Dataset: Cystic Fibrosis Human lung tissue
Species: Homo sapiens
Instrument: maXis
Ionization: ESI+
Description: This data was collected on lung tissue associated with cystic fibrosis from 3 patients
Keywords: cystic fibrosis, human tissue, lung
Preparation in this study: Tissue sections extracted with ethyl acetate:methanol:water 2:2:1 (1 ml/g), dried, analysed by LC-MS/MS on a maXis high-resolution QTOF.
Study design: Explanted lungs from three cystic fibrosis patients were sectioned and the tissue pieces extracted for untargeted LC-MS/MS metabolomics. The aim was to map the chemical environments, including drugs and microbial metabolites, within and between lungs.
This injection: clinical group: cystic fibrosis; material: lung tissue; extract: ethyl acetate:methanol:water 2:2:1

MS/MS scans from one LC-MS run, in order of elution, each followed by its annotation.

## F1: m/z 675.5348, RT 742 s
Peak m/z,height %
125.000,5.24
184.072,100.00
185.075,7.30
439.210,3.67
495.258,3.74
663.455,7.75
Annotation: Ion C37H76N2O6P+, likely [M+H]+ of C37H75N2O6P; structure open. (p = 0.95)

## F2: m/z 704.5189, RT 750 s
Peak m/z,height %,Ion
124.997,5.12,
184.072,100.00,
185.076,9.65,
264.265,13.29,
265.273,17.14,
266.288,3.69,
282.273,10.29,
283.278,5.66,
339.289,13.78,C21H39O3+
521.513,5.47,
682.547,6.55,
683.564,6.94,
684.542,4.28,
701.538,5.02,
702.546,3.99,
702.613,4.87,
704.517,27.47,precursor
Annotation: Level 3: PC 30:1 | C38H74NO8P | [M+H]+.

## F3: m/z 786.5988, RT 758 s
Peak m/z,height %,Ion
124.996,5.29,
146.980,15.06,
184.072,100.00,
185.077,9.36,
186.075,5.56,
335.256,3.76,
599.499,9.09,
600.503,6.12,
601.515,8.72,C39H69O4+
605.545,4.03,
782.574,9.55,
783.565,9.97,
784.579,9.36,
786.596,22.62,precursor
Annotation: Ion formula C44H85NO8P+; adduct and structure open. (p = 0.99)

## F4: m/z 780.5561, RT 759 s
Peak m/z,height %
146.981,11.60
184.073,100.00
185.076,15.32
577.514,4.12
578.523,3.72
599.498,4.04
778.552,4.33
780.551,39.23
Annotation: Ion C44H79NO8P+, likely [M+H]+ of C44H78NO8P; structure open. (p = 0.95)

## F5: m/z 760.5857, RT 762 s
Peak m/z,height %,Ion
125.000,3.60,
184.074,100.00,
185.076,7.27,
575.501,5.17,C37H67O4+
760.584,39.21,precursor
Annotation: [M+H]+ of PC 34:1, C42H82NO8P (rule-based lipid annotation).

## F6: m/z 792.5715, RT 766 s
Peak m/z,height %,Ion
146.981,5.19,
184.073,60.94,
185.077,5.85,
195.005,6.76,C5H8O6P+
313.280,5.01,
337.277,7.79,
339.289,100.00,C21H39O3+
340.294,24.93,
600.516,8.15,
601.520,57.81,C39H69O4+
602.525,31.37,C35H73NO4P+
603.523,5.13,
605.552,7.12,C39H73O4+
606.555,7.06,C35H77NO4P+
734.566,6.88,C40H81NO8P+ (loss of C2H2O2)
735.571,4.59,
756.533,4.53,
788.603,5.98,
789.622,5.55,
Annotation: Ion formula C42H83NO10P+; adduct and structure open. (p = 0.92)

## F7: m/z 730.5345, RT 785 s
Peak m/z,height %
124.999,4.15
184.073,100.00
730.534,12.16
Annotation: Fragments are those of a phosphatidylcholine. Mass fits PC 32:2, C40H76NO8P, as [M+H]+.

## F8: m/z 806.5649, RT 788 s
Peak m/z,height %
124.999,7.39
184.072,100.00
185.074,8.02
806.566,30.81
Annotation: Ion C46H81NO8P+, likely [M+H]+ of C46H80NO8P; structure open. Class: Glycerophospholipids. (p = 0.94)

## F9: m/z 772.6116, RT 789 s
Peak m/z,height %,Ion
184.072,100.00,
185.070,6.26,
195.003,6.73,C5H8O6P+
339.282,8.57,
577.507,6.40,
768.575,7.51,
769.498,4.94,
770.494,4.94,
770.589,7.91,
772.609,17.99,
Annotation: Ion C44H87NO7P+, likely [M+H]+ of C44H86NO7P; structure open. (p = 0.91)

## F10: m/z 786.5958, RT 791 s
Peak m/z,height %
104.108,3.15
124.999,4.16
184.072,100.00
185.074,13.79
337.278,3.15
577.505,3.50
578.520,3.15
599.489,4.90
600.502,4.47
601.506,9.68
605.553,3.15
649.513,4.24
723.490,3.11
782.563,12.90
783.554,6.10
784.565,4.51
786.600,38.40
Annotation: Ion formula C44H85NO8P+; adduct and structure open. Class: Glycerophospholipids. (p = 1.00)

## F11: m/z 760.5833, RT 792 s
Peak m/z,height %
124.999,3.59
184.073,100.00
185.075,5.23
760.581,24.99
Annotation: Ion C42H83NO8P+, likely [M+H]+ of C42H82NO8P; structure open. Class: Glycerophospholipids. (p = 0.98)

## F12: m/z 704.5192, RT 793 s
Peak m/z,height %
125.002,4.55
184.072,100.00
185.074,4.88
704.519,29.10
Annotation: Level 3: PC 30:1 | C38H74NO8P | [M+H]+. Sum composition; the individual chains are not resolved.

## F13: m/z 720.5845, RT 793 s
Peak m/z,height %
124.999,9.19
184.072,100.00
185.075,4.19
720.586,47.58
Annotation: Lipid PC O-32:0 (C40H82NO7P, [M+H]+); chains and positions are not fixed. (p = 0.92)

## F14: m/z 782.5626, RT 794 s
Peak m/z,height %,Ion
125.001,8.15,
146.980,14.45,C2H5NaO4P+
184.071,100.00,
185.076,9.63,
186.073,3.11,
441.231,3.53,
599.497,5.00,
600.507,3.45,
724.488,3.45,
780.552,25.63,
782.562,38.31,precursor
Annotation: Ion formula C42H82NNaO8P+; adduct and structure open. Another ion of the same compound would help confirm this. (p = 0.93)

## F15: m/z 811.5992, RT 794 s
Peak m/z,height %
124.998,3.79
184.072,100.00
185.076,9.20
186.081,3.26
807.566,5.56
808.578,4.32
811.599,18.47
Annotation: Unassigned.

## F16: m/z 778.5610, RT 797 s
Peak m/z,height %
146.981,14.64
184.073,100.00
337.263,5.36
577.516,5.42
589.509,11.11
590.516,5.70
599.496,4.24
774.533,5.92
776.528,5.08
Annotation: Not annotated.

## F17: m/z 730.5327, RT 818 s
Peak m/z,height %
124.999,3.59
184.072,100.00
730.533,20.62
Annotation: Ion C40H77NO8P+, likely [M+H]+ of C40H76NO8P; structure open. Class: Glycerophospholipids. (p = 0.94)

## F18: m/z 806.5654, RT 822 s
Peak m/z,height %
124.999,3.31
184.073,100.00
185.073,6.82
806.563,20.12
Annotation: Fragments are those of a phosphatidylcholine. Mass fits PC 38:6, C46H80NO8P, as [M+H]+.

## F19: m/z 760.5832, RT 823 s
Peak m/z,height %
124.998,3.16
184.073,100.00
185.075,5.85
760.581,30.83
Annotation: Fragments are those of a phosphatidylcholine. Mass fits PC 34:1, C42H82NO8P, as [M+H]+.

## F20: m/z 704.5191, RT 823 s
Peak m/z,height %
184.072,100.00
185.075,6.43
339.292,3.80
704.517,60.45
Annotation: Lipid PC 30:1 (C38H74NO8P, [M+H]+); chains and positions are not fixed. (p = 0.98)

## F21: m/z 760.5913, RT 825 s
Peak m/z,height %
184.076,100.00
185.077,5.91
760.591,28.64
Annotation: Ion C42H83NO8P+, likely [M+H]+ of C42H82NO8P; structure open. (p = 0.98)

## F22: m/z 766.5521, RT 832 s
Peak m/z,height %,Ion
109.099,4.55,C8H13+
135.121,4.29,
153.126,6.35,C10H17O+
184.072,39.11,
185.073,8.36,
186.076,9.32,
239.237,5.14,C16H31O+
240.237,5.35,
265.252,5.24,C18H33O+
330.294,4.50,
339.281,6.93,
575.503,4.24,C37H67O4+
577.514,100.00,
578.518,42.04,
579.525,10.85,
580.533,5.14,C36H70NO4+
625.516,11.01,C34H74O7P+
626.520,6.67,C37H73NO4P+
762.499,6.25,
762.583,17.63,
763.508,5.66,
763.597,10.27,
Annotation: Ion formula C40H81NO10P+; adduct and structure open. (p = 0.95)
